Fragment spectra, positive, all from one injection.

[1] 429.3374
411.3271; 1000 <C28H43O2+ loss of H2O>
161.1329; 578 <C12H17+>
429.3369; 521 <C28H45O3+ precursor>
95.0856; 515 <C7H11+>
159.1173; 490 <C12H15+>
109.1015; 393 <C8H13+>
121.1014; 370 <C9H13+>
135.1168; 367 <C10H15+>
81.0702; 359 <C6H9+>
119.0856; 354 <C9H11+>
145.1016; 351 <C11H13+>
107.0855; 341 <C8H11+>
133.1012; 337 <C10H13+>
105.0701; 298 <C8H9+>
412.3306; 297
147.1167; 293 <C11H15+>
213.1641; 253 <C16H21+>
255.2115; 252 <C19H27+>
175.1486; 248 <C13H19+>
149.1324; 228 <C11H17+>
123.1169; 224 <C9H15+>
199.1484; 219 <C15H19+>
201.1636; 209 <C15H21+>
69.0703; 196 <C5H9+>
93.0701; 182 <C7H9+>
173.1328; 181 <C13H17+>
249.1853; 167 <C16H25O2+>
131.0855; 161 <C10H11+>
97.1014; 161 <C7H13+>
187.1486; 153 <C14H19+>
353.1985; 147
227.1801; 138 <C17H23+>
83.0859; 87 <C6H11+>
231.1750; 85
67.0547; 83 <C5H7+>
185.1335; 80 <C14H17+>
Annotation: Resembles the [M+H-H2O]+ spectrum of 7alpha-Hydroxycholesterol (CC(C)CCCC(C)C1CCC2C3C(O)C=C4CC(O)CCC4(C)C3CCC12C, m/z 385.3465); the precursor differs by +CO2. That gives C28H45O3+. Likely change: a carboxyl group added. Eluted at 4.6 min.

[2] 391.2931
149.0237; 1000 <C8H5O3+>
152.1073; 907 <C9H14NO+>
117.0701; 406 <C9H9+>
91.0544; 178 <C7H7+>
373.2855; 178 <C23H37N2O2+ loss of H2O>
71.0860; 156 <C5H11+>
57.0705; 109 <C4H9+>
167.0341; 105
153.1108; 97
150.0269; 82
205.1339; 81 <C12H17N2O+>
134.0965; 54 <C9H12N+>
162.0917; 53 <C10H12NO+>
374.2884; 46
Annotation: Likely formula C23H38N2O3 ([M+H]+, ion C23H39N2O3+). (p = 0.97). Eluted at 5.1 min.
Chance of each structure for C23H38N2O3 [M+H]+: 0.16 CCCCCCCCCCC(=O)NC(C)C(=O)NC(CO)Cc1ccccc1 (in silico); 0.84 none of these

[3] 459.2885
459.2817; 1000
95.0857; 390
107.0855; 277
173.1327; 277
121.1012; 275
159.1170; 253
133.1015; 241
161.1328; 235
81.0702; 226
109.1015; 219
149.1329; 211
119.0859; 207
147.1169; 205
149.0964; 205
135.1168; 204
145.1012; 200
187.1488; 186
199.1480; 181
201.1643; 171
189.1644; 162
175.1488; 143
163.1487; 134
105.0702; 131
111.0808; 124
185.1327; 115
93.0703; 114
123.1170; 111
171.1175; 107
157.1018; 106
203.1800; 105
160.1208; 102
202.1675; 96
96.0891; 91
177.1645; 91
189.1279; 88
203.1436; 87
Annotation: Not annotated. Eluted at 4.4 min.

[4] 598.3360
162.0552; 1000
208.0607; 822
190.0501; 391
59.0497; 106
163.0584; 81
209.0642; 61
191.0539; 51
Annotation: Not annotated. Eluted at 4.7 min.

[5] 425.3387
118.0864; 1000 <C5H12NO2+>
131.1181; 156 <C6H15N2O+>
407.3288; 155 <C24H43N2O3+ loss of H2O>
114.0916; 146 <C6H12NO+>
95.0857; 119 <C7H11+>
259.2062; 117
157.0977; 101 <C7H13N2O2+>
425.3404; 93 <C24H45N2O4+ precursor>
81.0703; 88 <C6H9+>
72.0812; 82 <C4H10N+>
109.1014; 82 <C8H13+>
389.3181; 79 <C24H41N2O2+ loss of 2 H2O>
408.3296; 70
119.0857; 69 <C9H11+>
115.0869; 61 <C5H11N2O+>
159.1175; 60 <C12H15+>
107.0860; 60 <C8H11+>
121.1014; 57 <C9H13+>
365.3162; 56 <C22H41N2O2+ loss of C2H4O2>
133.1012; 54 <C10H13+>
175.1481; 54 <C13H19+>
147.1172; 50 <C11H15+>
83.0859; 49 <C6H11+>
93.0701; 48 <C7H9+>
348.2896; 47 <C22H38NO2+ loss of C2H7NO2>
231.2111; 44 <C17H27+>
Annotation: Level 4: C24H44N2O4 | [M+H]+. Eluted at 4.5 min.

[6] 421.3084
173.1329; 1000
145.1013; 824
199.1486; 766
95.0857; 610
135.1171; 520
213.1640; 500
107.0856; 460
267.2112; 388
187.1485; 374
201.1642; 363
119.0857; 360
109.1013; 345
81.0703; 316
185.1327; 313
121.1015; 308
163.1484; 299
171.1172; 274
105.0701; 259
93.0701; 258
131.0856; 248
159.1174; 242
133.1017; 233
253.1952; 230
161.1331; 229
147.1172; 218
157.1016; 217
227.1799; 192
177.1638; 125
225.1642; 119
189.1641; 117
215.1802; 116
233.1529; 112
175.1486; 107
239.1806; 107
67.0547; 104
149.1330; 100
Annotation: No annotation. Eluted at 4.3 min.

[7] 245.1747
149.1328; 1000 <C11H17+ loss of C2H8O4>
245.1747; 668 <C13H25O4+ precursor>
167.1434; 575 <C11H19O+ loss of C2H6O3>
83.0859; 280 <C6H11+>
159.1172; 247 <C12H15+ loss of CH10O4>
81.0702; 233 <C6H9+>
93.0701; 195 <C7H9+>
107.0855; 177 <C8H11+>
177.1278; 168 <C12H17O+ loss of CH8O3>
69.0704; 163 <C5H9+>
150.1364; 140
95.0857; 136 <C7H11+>
121.1013; 135 <C9H13+>
67.0548; 129 <C5H7+>
111.0805; 124 <C7H11O+>
97.0651; 122 <C6H9O+>
135.1172; 100 <C10H15+>
71.0496; 95 <C4H7O+>
109.1014; 88 <C8H13+>
231.1588; 74 <C12H23O4+ loss of CH2>
195.1376; 71 <C12H19O2+ loss of CH6O2>
168.1463; 69
199.1696; 67 <C12H23O2+ loss of CH2O2>
55.0548; 66 <C4H7+>
57.0703; 62 <C4H9+>
86.0965; 60
97.1013; 49 <C7H13+>
123.1168; 45 <C9H15+>
85.0649; 43 <C5H9O+>
Annotation: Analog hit: Dodecanedioic acid | O=C(O)CCCCCCCCCCC(=O)O | [M+H]+ | delta +14.0157 | +CH2. Ion C13H25O4+, neutral C13H24O4. Likely change: one more CH2 (methylated form or homolog). Eluted at 4.8 min.

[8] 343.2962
240.2326; 1000 <C15H30NO+>
241.2360; 174
308.2944; 122
325.3214; 98
72.0812; 76
163.0757; 64
95.0858; 41 <C7H11+>
Annotation: C19H39N2O3, [M]+: Lauramidopropyl betaine or an isomer (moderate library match). [N+](C)(C)(CCCNC(=O)CCCCCCCCCCC)CC(=O)O Branching and double-bond position are not determined by this spectrum. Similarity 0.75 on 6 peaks. Eluted at 4.3 min.

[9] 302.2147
165.1642; 1000 <C12H21+>
189.1640; 744 <C14H21+>
95.0857; 542 <C7H11+>
81.0702; 470 <C6H9+>
109.1015; 458 <C8H13+>
97.1013; 380 <C7H13+>
83.0859; 368 <C6H11+>
69.0704; 356 <C5H9+>
207.1744; 338 <C14H23O+ loss of C2H9NOS>
107.0857; 223 <C8H11+>
67.0547; 215 <C5H7+>
226.1808; 196 <C13H24NO2+ loss of C3H8S>
119.0858; 195 <C9H11+>
133.1016; 194 <C10H13+>
123.1167; 190 <C9H15+>
285.1885; 189 <C16H29O2S+ loss of NH3>
55.0549; 161 <C4H7+>
93.0701; 155 <C7H9+>
147.1170; 155 <C11H15+>
190.1672; 150
161.1325; 146 <C12H17+>
121.1013; 135 <C9H13+>
98.1046; 129
163.1485; 122 <C12H19+>
149.1327; 120 <C11H17+>
135.1170; 109 <C10H15+>
166.1672; 105
70.0736; 97
57.0705; 96 <C4H9+>
125.0962; 60 <C8H13O+>
137.0962; 58 <C9H13O+>
97.0648; 56 <C6H9O+>
123.0803; 56 <C8H11O+>
122.1047; 56
151.1121; 52 <C10H15O+>
96.0888; 51
Annotation: Best ion formula, uncertain: C16H32NO2S+. (p = 0.81). Eluted at 4.5 min.

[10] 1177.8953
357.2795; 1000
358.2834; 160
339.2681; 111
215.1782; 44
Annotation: No confident match or formula. Eluted at 5.0 min.

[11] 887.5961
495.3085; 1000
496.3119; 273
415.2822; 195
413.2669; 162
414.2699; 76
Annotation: Unassigned. Eluted at 5.0 min.

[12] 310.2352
310.2351; 1000 <C16H33NNaO3+ precursor>
81.0702; 327 <C6H9+>
99.0807; 302 <C6H11O+>
95.0858; 272 <C7H11+>
107.0858; 240 <C8H11+>
93.0702; 239 <C7H9+>
275.2007; 231
277.2165; 194
109.1013; 193 <C8H13+>
67.0548; 191 <C5H7+>
293.2109; 187 <C16H30NaO3+ loss of NH3>
125.0962; 180 <C8H13O+>
121.1011; 169 <C9H13+>
147.1168; 157 <C11H15+>
71.0860; 154 <C5H11+>
133.1017; 152 <C10H13+>
291.1949; 150
83.0857; 148 <C6H11+>
69.0703; 139 <C5H9+>
145.1015; 139 <C11H13+>
119.0857; 138 <C9H11+>
79.0545; 125 <C6H7+>
97.1013; 123 <C7H13+>
156.0114; 120
135.1170; 119 <C10H15+>
151.1120; 118 <C10H15O+>
55.0549; 117 <C4H7+>
105.0700; 117 <C8H9+>
59.0497; 111 <C3H7O+>
273.1849; 105
159.1170; 104 <C12H15+>
57.0704; 99 <C4H9+>
131.0856; 97 <C10H11+>
95.0493; 93 <C6H7O+>
149.0962; 90 <C10H13O+>
91.0544; 87 <C7H7+>
Annotation: Likely formula C16H33NO3 ([M+Na]+, ion C16H33NNaO3+). Another ion of the same compound would help confirm this. (p = 0.92). Eluted at 4.5 min.

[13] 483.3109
161.1328; 1000 <C12H17+>
159.1172; 905 <C12H15+>
173.1328; 715 <C13H17+>
95.0857; 707 <C7H11+>
203.1434; 699
185.1328; 684 <C14H17+>
175.1484; 677 <C13H19+>
119.0858; 639 <C9H11+>
171.1171; 595 <C13H15+>
187.1483; 584 <C14H19+>
147.1170; 575 <C11H15+>
231.1384; 547 <C15H19O2+>
145.1014; 527 <C11H13+>
107.0857; 479
133.1014; 479 <C10H13+>
121.1013; 472 <C9H13+>
201.1641; 421 <C15H21+>
109.1014; 404 <C8H13+>
465.3004; 402 <C30H41O4+ loss of H2O>
189.1275; 399 <C13H17O+>
221.1539; 385 <C14H21O2+>
183.1170; 378 <C14H15+>
199.1485; 361 <C15H19+>
135.1171; 357 <C10H15+>
437.3053; 351 <C29H41O3+ loss of CH2O2>
217.1589; 349 <C15H21O+>
81.0702; 349
189.1637; 331 <C14H21+>
233.1540; 311
105.0701; 307 <C8H9+>
247.1696; 301
157.1014; 300 <C12H13+>
123.1170; 267 <C9H15+>
215.1436; 261
149.1329; 260
245.1538; 244
Annotation: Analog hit: Arjungenin | CC1(C)CCC2(C(=O)O)CCC3(C)C(=CCC4C5(C)CC(O)C(O)C(C)(CO)C5CCC43C)C2C1O | [M+H-H2O]+ | delta -4.0313 | -H4. Ion formula C30H43O5+. Treat the relationship as a lead only. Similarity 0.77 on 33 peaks. Eluted at 4.7 min.

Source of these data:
Species: Mus musculus
Instrument: Q Exactive
Study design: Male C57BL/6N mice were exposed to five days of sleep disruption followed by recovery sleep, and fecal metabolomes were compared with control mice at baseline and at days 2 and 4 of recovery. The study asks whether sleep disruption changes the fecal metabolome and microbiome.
Run details: method: C18 UHPLC, Q Exactive, positive mode; strain: C57BL/6N; material: feces
Title: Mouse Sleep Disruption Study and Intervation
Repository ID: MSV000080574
